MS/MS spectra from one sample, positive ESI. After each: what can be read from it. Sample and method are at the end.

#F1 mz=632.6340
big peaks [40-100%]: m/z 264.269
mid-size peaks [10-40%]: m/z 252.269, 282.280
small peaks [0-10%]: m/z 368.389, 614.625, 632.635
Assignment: Lipid: Cer 18:1;O2/24:0 (C42H83NO3, [M+H-H2O]+). Retention 1542 s.
Peak assignments: 632.635 precursor | 282.280 C18H36NO+ | 264.269 C18H34N+ | 252.269 C17H34N+

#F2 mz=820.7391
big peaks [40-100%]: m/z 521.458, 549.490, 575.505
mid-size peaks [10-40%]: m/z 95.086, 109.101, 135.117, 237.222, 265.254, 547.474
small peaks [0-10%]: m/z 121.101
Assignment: [M+NH4]+ of TG 48:2, C51H94O6 (rule-based lipid annotation). Retention 1642 s.
Peak assignments: 575.505 C37H67O4+ | 549.490 C35H65O4+ | 547.474 C35H63O4+ | 521.458 C33H61O4+ | 265.254 C18H33O+ | 237.222 C16H29O+ | 135.117 C10H15+ | 121.101 C9H13+ | 109.101 C8H13+ | 95.086 C7H11+

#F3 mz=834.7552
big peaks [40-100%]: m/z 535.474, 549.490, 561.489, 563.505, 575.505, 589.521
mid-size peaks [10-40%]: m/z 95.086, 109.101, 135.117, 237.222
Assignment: Level 3: TG 49:2 | C52H96O6 | [M+NH4]+. Retention 1658 s.
Peak assignments: 589.521 C38H69O4+ | 575.505 C37H67O4+ | 563.505 C36H67O4+ | 561.489 C36H65O4+ | 549.490 C35H65O4+ | 535.474 C34H63O4+ | 237.222 C16H29O+ | 135.117 C10H15+ | 109.101 C8H13+ | 95.086 C7H11+

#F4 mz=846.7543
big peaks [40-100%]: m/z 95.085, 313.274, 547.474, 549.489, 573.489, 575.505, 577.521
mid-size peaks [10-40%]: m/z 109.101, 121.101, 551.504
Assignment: Lipid: TG 50:3 (C53H96O6, [M+NH4]+). Only the total of carbons and double bonds is known. Retention 1663 s.
Peak assignments: 577.521 C37H69O4+ | 575.505 C37H67O4+ | 573.489 C37H65O4+ | 551.504 C35H67O4+ | 549.489 C35H65O4+ | 547.474 C35H63O4+ | 313.274 C19H37O3+ | 121.101 C9H13+ | 109.101 C8H13+ | 95.085 C7H11+

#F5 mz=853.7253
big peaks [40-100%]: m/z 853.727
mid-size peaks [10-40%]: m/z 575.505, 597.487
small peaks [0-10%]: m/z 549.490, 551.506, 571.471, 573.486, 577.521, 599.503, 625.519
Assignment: Likely formula C53H98O6 ([M+Na]+, ion C53H98NaO6+). Likely class: Glycerolipids. Retention 1683 s.
Peak assignments: 853.727 precursor | 625.519 C39H70NaO4+ | 597.487 C37H66NaO4+ | 577.521 C37H69O4+ | 575.505 C37H67O4+ | 573.486 C35H66NaO4+ | 571.471 C35H64NaO4+ | 551.506 C35H67O4+ | 549.490 C35H65O4+

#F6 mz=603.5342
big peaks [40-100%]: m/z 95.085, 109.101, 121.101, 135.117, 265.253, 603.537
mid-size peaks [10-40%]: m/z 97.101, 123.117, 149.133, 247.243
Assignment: The ion is C39H71O4+. Likely class: Glycerolipids. Retention 1706 s.
Peak assignments: 603.537 precursor | 265.253 C18H33O+ | 247.243 C18H31+ | 149.133 C11H17+ | 135.117 C10H15+ | 123.117 C9H15+ | 121.101 C9H13+ | 109.101 C8H13+ | 97.101 C7H13+ | 95.085 C7H11+

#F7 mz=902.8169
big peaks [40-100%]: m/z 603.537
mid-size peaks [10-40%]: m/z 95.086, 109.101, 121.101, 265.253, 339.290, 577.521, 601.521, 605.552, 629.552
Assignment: triacylglycerol; TG 54:3; C57H104O6; [M+NH4]+. Retention 1717 s.
Peak assignments: 629.552 C41H73O4+ | 605.552 C39H73O4+ | 603.537 C39H71O4+ | 601.521 C39H69O4+ | 577.521 C37H69O4+ | 339.290 C21H39O3+ | 265.253 C18H33O+ | 121.101 C9H13+ | 109.101 C8H13+ | 95.086 C7H11+

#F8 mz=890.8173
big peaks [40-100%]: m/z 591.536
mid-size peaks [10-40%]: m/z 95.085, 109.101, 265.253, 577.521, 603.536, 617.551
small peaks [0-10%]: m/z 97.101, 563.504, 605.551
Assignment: triacylglycerol; TG 53:2; C56H104O6; [M+NH4]+. Retention 1718 s.
Peak assignments: 617.551 C40H73O4+ | 605.551 C39H73O4+ | 603.536 C39H71O4+ | 591.536 C38H71O4+ | 577.521 C37H69O4+ | 563.504 C36H67O4+ | 265.253 C18H33O+ | 109.101 C8H13+ | 97.101 C7H13+ | 95.085 C7H11+

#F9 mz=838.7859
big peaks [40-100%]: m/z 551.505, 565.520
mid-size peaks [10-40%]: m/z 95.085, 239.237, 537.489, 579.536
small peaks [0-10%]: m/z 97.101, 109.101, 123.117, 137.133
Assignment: Lipid: TG 49:0 (C52H100O6, [M+NH4]+). Retention 1724 s.
Peak assignments: 579.536 C37H71O4+ | 565.520 C36H69O4+ | 551.505 C35H67O4+ | 537.489 C34H65O4+ | 239.237 C16H31O+ | 137.133 C10H17+ | 123.117 C9H15+ | 109.101 C8H13+ | 97.101 C7H13+ | 95.085 C7H11+

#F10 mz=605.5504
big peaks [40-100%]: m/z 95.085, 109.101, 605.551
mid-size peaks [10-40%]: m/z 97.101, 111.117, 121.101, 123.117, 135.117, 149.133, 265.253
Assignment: The ion is C39H73O4+. Likely class: Glycerolipids. Retention 1743 s.
Peak assignments: 605.551 precursor | 265.253 C18H33O+ | 149.133 C11H17+ | 135.117 C10H15+ | 123.117 C9H15+ | 121.101 C9H13+ | 111.117 C8H15+ | 109.101 C8H13+ | 97.101 C7H13+ | 95.085 C7H11+

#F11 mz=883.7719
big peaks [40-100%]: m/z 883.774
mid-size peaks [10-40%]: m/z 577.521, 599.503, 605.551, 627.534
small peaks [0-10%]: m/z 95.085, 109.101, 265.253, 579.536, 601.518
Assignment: Likely formula C55H104O6 ([M+Na]+, ion C55H104NaO6+). Likely class: Glycerolipids. Retention 1749 s.
Peak assignments: 883.774 precursor | 627.534 C39H72NaO4+ | 605.551 C39H73O4+ | 601.518 C37H70NaO4+ | 599.503 C37H68NaO4+ | 579.536 C37H71O4+ | 577.521 C37H69O4+ | 265.253 C18H33O+ | 109.101 C8H13+ | 95.085 C7H11+

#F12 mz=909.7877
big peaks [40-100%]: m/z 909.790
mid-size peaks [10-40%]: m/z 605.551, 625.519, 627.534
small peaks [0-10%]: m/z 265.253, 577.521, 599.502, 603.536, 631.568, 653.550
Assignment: Likely formula C57H106O6 ([M+Na]+, ion C57H106NaO6+). Likely class: Glycerolipids. Retention 1750 s.
Peak assignments: 909.790 precursor | 653.550 C41H74NaO4+ | 631.568 C41H75O4+ | 625.519 C39H70NaO4+ | 605.551 C39H73O4+ | 603.536 C39H71O4+ | 599.502 C37H68NaO4+ | 577.521 C37H69O4+ | 265.253 C18H33O+

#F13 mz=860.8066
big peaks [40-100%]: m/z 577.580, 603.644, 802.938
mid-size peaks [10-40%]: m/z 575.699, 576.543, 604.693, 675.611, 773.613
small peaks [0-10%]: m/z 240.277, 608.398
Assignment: The ion is C55H106NO5+. Retention 1757 s.
Structure candidates for C55H105NO5 [M+H]+, most likely first: 5% CCCCC=CCC=CCCCCCCCC(=O)OCCCCCCCCCCCC(=O)NC(CO)C(O)CCCCCCCCCCCCCCCCCCCCCCC | 4% CCCCC=CCC=CCCCCCCCC(=O)OCCCCCCCCCCCCC(=O)NC(CO)C(O)CCCCCCCCCCCCCCCCCCCCCC | 4% CCCCC=CCC=CCCCCCCCC(=O)OCCCCCCCCCCCCCCCCCCCC(=O)NC(CO)C(O)CCCCCCCCCCCCCCC | 87% none of these
Peak assignments: 603.644 C42H83O+

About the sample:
Organism: Homo sapiens
Instrument: LTQ Orbitrap Velos
Study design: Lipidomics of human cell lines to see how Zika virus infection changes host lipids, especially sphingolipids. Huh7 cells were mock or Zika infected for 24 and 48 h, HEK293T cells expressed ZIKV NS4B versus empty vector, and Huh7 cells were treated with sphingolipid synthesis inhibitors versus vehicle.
Run details: method: positive ion mode lipidomics, LC-MS/MS; material: cultured cells (lipid extract); genotype: empty vector control; strain: HEK293T cell line
Study: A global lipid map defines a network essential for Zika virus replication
Keywords: lipidomics, Zika virus
